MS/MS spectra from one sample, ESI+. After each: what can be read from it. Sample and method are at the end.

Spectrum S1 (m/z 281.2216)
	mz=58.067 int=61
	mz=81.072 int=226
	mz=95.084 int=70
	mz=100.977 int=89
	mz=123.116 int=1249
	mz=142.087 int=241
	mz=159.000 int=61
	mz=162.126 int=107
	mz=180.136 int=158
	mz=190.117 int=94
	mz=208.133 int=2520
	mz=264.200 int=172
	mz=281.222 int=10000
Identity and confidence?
C16H29N2O2+; most likely C16H28N2O2 as [M+H]+. No structure assigned. Elutes at 0.4 min.
Chance of each structure for C16H28N2O2 [M+H]+: 23% CC(C)C1CC(=O)N(C2CC(C)(C)NC(C)(C)C2)C1=O | 8% CCCC1CC(=O)N(C2CC(C)(C)NC(C)(C)C2)C1=O | 69% something else
Peak formulas, by exact mass: 123.116: C9H15+ | 142.087: C7H12NO2+ | 208.133: C12H18NO2+ | 281.222: precursor

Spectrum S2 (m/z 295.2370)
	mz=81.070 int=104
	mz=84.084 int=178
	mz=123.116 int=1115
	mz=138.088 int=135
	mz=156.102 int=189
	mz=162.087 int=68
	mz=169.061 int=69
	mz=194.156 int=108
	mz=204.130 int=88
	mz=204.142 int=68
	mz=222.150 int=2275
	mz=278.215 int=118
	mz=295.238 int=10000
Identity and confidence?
C17H31N2O2+; most likely C17H30N2O2 as [M+H]+. No structure assigned. Elutes at 0.4 min.
Chance of each structure for C17H30N2O2 [M+H]+: 7% CC1(C)CC(N2C(=O)CC(C(C)(C)C)C2=O)CC(C)(C)N1 | 5% CCC(C)C1CC(=O)N(C2CC(C)(C)NC(C)(C)C2)C1=O | 4% CCCCC1CC(=O)N(C2CC(C)(C)NC(C)(C)C2)C1=O | 3% CC(C)CC1CC(=O)N(C2CC(C)(C)NC(C)(C)C2)C1=O | 81% something else
Peak formulas, by exact mass: 81.070: C6H9+ | 123.116: C9H15+ | 156.102: C8H14NO2+ | 222.150: C13H20NO2+ | 295.238: precursor

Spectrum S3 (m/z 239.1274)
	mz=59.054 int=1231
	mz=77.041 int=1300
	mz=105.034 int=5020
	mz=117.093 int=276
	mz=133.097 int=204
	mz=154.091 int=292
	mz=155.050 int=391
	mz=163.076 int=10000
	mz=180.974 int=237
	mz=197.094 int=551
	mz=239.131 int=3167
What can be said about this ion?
C13H19O4+; most likely C13H18O4 as [M+H]+. No structure assigned. Class: Benzene and substituted derivatives. Elutes at 0.5 min.
Chance of each structure for C13H18O4 [M+H]+: 18% 1-(2-hydroxypropoxy)propan-2-yl benzoate, CC(O)COCC(C)OC(=O)c1ccccc1 | 5% 1-(1-hydroxypropan-2-yloxy)propan-2-yl benzoate, CC(CO)OCC(C)OC(=O)c1ccccc1 | 3% 2-(2-hydroxypropoxy)propyl benzoate, CC(O)COC(C)COC(=O)c1ccccc1 | 3% 3-(3-hydroxypropoxy)propyl benzoate, O=C(OCCCOCCCO)c1ccccc1 | 71% something else
Peak formulas, by exact mass: 105.034: C7H5O+ | 163.076: C10H11O2+

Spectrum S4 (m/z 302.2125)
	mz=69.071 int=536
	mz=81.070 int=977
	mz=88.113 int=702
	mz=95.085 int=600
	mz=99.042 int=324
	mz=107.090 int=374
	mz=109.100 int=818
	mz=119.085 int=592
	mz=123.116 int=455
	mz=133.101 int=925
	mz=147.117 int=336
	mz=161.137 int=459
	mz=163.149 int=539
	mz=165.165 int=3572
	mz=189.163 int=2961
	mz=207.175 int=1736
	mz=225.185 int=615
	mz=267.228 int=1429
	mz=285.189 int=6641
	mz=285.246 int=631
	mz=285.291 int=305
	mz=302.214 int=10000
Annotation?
Ion formula C16H32NO2S+; adduct and structure open. Elutes at 0.7 min.
Peak formulas, by exact mass: 69.071: C5H9+ | 81.070: C6H9+ | 95.085: C7H11+ | 109.100: C8H13+ | 119.085: C9H11+ | 123.116: C9H15+ | 133.101: C10H13+ | 147.117: C11H15+ | 165.165: C12H21+ | 189.163: C14H21+ | 207.175: C14H23O+ | 225.185: C14H25O2+ | 285.189: C16H29O2S+ | 302.214: precursor

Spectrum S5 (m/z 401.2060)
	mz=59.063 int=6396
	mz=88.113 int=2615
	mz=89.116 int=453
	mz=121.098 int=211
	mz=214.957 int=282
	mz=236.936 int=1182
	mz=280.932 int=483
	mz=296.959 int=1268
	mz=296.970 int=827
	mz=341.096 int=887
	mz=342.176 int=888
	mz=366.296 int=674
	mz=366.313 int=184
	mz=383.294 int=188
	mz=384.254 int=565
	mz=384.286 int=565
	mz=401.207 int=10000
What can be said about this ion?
Not annotated. Elutes at 0.9 min.

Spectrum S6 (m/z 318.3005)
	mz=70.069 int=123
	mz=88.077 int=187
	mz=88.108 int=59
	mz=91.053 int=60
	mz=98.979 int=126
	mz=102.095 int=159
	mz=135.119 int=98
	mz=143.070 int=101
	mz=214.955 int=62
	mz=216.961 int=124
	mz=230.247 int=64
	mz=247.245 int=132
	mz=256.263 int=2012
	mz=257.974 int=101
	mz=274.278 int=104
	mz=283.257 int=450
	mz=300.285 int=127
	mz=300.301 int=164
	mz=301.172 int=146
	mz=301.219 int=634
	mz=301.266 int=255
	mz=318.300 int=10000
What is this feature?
Ion formula probably C18H40NO3+. Elutes at 1.0 min.
Peak formulas, by exact mass: 256.263: C16H34NO+ | 318.300: precursor

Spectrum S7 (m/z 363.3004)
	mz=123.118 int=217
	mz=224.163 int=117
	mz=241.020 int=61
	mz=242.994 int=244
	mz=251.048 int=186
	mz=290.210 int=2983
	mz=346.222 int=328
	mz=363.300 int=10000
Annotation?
Ion formula C22H39N2O2+; adduct and structure open. Elutes at 1.1 min.
Peak formulas, by exact mass: 123.118: C9H15+ | 290.210: C18H28NO2+ | 363.300: precursor

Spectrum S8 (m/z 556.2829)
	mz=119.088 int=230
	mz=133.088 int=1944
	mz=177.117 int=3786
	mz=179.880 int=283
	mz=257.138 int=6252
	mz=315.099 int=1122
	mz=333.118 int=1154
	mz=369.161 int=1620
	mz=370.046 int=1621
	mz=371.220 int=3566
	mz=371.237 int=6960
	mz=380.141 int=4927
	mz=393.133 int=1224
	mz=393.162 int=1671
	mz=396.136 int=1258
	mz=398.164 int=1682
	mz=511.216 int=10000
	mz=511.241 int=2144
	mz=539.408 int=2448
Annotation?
Formula C31H34FN7O2 ([M+H]+), rings plus double bonds: 18. No structure assigned. Elutes at 1.1 min.
Peak formulas, by exact mass: 333.118: C21H16FNO2+• | 380.141: C24H18N3O2+ | 393.133: C24H17N4O2+ | 396.136: C22H15FN7+ | 511.241: C30H30FN5O2+•

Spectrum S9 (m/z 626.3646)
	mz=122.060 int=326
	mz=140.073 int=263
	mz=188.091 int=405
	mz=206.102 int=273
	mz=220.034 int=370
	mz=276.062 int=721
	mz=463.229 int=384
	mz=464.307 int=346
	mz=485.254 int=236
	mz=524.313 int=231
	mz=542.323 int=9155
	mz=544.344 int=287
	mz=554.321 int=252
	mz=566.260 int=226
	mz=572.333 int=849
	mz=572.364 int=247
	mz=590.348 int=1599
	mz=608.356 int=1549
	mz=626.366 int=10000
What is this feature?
Ion C29H57NO11P+; neutral C29H56NO11P, RDBE 3; structure open. Elutes at 1.9 min.
Peak formulas, by exact mass: 188.091: C8H14NO4+ | 276.062: C10H15NO6P+ | 463.229: C18H40O11P+ | 542.323: C28H49NO7P+ | 572.333: C29H51NO8P+ | 590.348: C29H53NO9P+ | 608.356: C29H55NO10P+ | 626.366: precursor

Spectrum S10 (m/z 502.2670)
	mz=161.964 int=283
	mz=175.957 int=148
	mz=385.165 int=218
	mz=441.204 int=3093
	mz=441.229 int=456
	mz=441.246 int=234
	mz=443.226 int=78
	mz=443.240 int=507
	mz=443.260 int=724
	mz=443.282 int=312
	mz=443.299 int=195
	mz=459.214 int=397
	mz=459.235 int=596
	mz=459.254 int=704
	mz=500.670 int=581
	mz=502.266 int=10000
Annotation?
Unknown. Elutes at 2.2 min.

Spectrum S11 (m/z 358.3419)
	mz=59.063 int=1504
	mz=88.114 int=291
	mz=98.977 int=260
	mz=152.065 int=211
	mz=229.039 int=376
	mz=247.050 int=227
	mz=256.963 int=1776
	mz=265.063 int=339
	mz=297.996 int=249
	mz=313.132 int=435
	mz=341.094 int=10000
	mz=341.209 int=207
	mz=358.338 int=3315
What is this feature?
No annotation. Elutes at 2.3 min.

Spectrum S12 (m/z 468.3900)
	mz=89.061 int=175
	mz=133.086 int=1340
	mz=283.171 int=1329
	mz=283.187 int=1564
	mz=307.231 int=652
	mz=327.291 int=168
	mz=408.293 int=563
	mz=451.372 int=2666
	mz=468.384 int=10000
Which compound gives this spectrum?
Not annotated. Elutes at 2.4 min.

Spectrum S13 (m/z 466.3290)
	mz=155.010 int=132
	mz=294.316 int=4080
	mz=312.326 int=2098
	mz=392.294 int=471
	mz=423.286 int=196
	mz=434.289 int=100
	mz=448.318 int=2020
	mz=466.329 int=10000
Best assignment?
Ion formula C23H49NO6P+; adduct and structure open. Elutes at 2.8 min.
Peak formulas, by exact mass: 294.316: C20H40N+ | 312.326: C20H42NO+ | 392.294: C20H43NO4P+ | 423.286: C21H44O6P+ | 448.318: C23H47NO5P+ | 466.329: precursor

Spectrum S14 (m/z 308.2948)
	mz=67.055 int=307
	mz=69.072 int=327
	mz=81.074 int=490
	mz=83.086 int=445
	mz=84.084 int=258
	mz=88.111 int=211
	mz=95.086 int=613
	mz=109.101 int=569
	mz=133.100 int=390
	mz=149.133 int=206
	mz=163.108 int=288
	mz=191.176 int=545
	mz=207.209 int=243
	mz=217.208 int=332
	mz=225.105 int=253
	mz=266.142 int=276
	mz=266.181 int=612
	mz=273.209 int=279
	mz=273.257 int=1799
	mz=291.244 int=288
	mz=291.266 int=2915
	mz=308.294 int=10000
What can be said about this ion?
Ion formula C20H38NO+; adduct and structure open. Elutes at 2.9 min.
Peak formulas, by exact mass: 67.055: C5H7+ | 83.086: C6H11+ | 88.111: C5H14N+ | 95.086: C7H11+ | 109.101: C8H13+ | 133.100: C10H13+ | 149.133: C11H17+ | 207.209: C15H27+ | 273.257: C20H33+ | 291.266: C20H35O+ | 308.294: precursor

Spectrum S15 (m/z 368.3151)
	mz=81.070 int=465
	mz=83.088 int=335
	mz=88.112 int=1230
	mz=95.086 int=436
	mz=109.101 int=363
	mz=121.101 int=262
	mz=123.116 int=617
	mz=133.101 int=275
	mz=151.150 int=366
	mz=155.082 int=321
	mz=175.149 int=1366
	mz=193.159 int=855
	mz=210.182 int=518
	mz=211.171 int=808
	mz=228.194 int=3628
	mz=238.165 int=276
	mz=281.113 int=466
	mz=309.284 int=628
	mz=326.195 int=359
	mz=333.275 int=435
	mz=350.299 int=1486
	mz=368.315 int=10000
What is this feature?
Ion formula C22H42NO3+; adduct and structure open. Elutes at 3.0 min.
Peak formulas, by exact mass: 81.070: C6H9+ | 88.112: C5H14N+ | 95.086: C7H11+ | 109.101: C8H13+ | 121.101: C9H13+ | 123.116: C9H15+ | 133.101: C10H13+ | 175.149: C13H19+ | 193.159: C13H21O+ | 228.194: C13H26NO2+ | 368.315: precursor

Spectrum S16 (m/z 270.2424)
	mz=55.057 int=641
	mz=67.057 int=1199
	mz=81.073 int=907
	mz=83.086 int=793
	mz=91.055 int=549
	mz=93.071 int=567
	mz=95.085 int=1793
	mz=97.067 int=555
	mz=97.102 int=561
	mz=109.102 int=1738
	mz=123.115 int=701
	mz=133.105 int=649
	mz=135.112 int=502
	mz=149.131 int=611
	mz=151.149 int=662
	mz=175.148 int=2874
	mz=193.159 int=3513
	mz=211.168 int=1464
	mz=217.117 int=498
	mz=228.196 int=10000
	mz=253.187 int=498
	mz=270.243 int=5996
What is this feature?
Ion formula C16H32NO2+; adduct and structure open. Elutes at 3.1 min.
Peak formulas, by exact mass: 83.086: C6H11+ | 91.055: C7H7+ | 93.071: C7H9+ | 95.085: C7H11+ | 97.102: C7H13+ | 109.102: C8H13+ | 151.149: C11H19+ | 175.148: C13H19+ | 193.159: C13H21O+ | 211.168: C13H23O2+ | 228.196: C13H26NO2+ | 270.243: precursor

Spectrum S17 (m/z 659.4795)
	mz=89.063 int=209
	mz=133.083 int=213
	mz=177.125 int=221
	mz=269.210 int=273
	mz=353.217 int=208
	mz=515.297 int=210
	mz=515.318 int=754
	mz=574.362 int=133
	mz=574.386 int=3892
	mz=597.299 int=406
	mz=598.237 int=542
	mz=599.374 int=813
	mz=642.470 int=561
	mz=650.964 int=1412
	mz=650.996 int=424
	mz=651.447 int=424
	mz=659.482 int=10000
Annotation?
Unknown. Elutes at 3.4 min.

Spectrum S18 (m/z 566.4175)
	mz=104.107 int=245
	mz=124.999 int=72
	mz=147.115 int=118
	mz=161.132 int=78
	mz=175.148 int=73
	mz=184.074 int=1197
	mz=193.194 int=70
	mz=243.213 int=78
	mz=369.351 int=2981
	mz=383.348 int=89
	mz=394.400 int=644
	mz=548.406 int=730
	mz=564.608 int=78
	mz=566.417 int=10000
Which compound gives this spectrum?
LPC 21:0, C29H60NO7P, [M+H]+; lysophosphatidylcholine by its class-specific fragments. Elutes at 3.9 min.
Peak formulas, by exact mass: 104.107: C5H14NO+ | 184.074: C5H15NO4P+ | 369.351: C27H45+ | 548.406: C29H59NO6P+ | 566.417: precursor

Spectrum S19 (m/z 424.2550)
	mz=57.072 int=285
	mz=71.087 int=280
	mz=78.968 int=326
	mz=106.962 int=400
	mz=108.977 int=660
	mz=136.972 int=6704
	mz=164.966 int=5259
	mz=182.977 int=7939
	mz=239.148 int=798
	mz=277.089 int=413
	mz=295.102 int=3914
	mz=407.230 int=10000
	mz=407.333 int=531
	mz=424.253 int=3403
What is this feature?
C20H42NO4S2+; most likely C20H38O4S2 as [M+NH4]+. No structure assigned. Elutes at 4.0 min.
Chance of each structure for C20H38O4S2 [M+NH4]+: 29% CCCCC(CC)COC(=O)CSSCC(=O)OCC(CC)CCCC | 14% CC(C)CCCCCOC(=O)CSSCC(=O)OCCCCCC(C)C | 7% octyl 2-[(2-octoxy-2-oxoethyl)disulfanyl]acetate, CCCCCCCCOC(=O)CSSCC(=O)OCCCCCCCC | 4% CCCCC(C)CCOC(=O)CSSCC(=O)OCCC(C)CCCC | 3% CC(C)CCC(C)COC(=O)CSSCC(=O)OCC(C)CCC(C)C | 43% something else
Peak formulas, by exact mass: 106.962: C2H3OS2+ | 108.977: C2H5OS2+ | 136.972: C3H5O2S2+ | 164.966: C4H5O3S2+ | 182.977: C4H7O4S2+ | 295.102: C12H23O4S2+ | 407.230: C20H39O4S2+ | 424.253: precursor

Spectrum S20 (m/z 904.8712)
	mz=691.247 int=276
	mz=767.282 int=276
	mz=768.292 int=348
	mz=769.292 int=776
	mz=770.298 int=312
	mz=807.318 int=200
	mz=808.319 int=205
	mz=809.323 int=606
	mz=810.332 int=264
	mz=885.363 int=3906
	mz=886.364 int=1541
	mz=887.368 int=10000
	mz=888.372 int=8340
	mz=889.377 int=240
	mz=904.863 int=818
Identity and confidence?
No confident match or formula. Elutes at 4.0 min.

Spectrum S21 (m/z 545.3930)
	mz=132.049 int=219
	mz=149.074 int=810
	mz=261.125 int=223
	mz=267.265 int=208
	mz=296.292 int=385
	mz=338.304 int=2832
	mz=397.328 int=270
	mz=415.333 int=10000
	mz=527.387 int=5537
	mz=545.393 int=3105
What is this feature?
C29H57N2O5S+; most likely C29H56N2O5S as [M+H]+. No structure assigned. Class: Fatty Acyls. Elutes at 4.0 min.
Chance of each structure for C29H56N2O5S [M+H]+: 17% CCCCCCCCCCCCCCCCCC(=O)SCCNC(=O)CCNC(=O)C(O)C(C)(C)CO (in silico) | 83% something else
Peak formulas, by exact mass: 149.074: C5H13N2OS+ | 338.304: C21H40NO2+ | 527.387: C29H55N2O4S+ | 545.393: precursor

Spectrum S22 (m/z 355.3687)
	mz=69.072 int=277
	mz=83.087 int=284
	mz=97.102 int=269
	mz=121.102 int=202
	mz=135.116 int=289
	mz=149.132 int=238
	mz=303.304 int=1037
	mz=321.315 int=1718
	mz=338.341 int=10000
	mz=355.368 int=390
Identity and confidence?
Ion formula probably C22H47N2O+. Elutes at 4.4 min.
Peak formulas, by exact mass: 338.341: C22H44NO+ | 355.368: precursor

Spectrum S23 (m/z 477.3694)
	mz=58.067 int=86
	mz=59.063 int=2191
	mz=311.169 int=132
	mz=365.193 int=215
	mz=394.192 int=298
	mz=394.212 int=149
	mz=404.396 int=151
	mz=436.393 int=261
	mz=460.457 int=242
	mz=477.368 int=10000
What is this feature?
Not annotated. Elutes at 4.8 min.

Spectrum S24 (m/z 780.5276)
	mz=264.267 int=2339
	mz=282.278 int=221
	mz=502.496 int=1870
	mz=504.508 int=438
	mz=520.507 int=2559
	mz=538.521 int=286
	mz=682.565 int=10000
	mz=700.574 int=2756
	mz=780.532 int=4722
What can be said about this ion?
C40H78NO11S+; most likely C40H77NO11S as [M+H]+. No structure assigned. Elutes at 4.8 min.
Peak formulas, by exact mass: 264.267: C18H34N+ | 502.496: C34H64NO+ | 520.507: C34H66NO2+ | 682.565: C40H76NO7+ | 700.574: C40H78NO8+ | 780.532: precursor

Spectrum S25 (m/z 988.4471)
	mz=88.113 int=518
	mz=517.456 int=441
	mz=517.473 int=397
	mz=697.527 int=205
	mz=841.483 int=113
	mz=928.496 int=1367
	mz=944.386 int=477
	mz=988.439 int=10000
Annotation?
Unassigned. Elutes at 5.1 min.

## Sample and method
Species: Mus musculus
Study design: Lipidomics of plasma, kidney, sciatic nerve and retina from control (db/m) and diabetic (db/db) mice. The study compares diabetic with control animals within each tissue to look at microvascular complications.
Genotype: db/db
Health: diabetic
Material: sciatic nerve
Enos background: +/+
Project: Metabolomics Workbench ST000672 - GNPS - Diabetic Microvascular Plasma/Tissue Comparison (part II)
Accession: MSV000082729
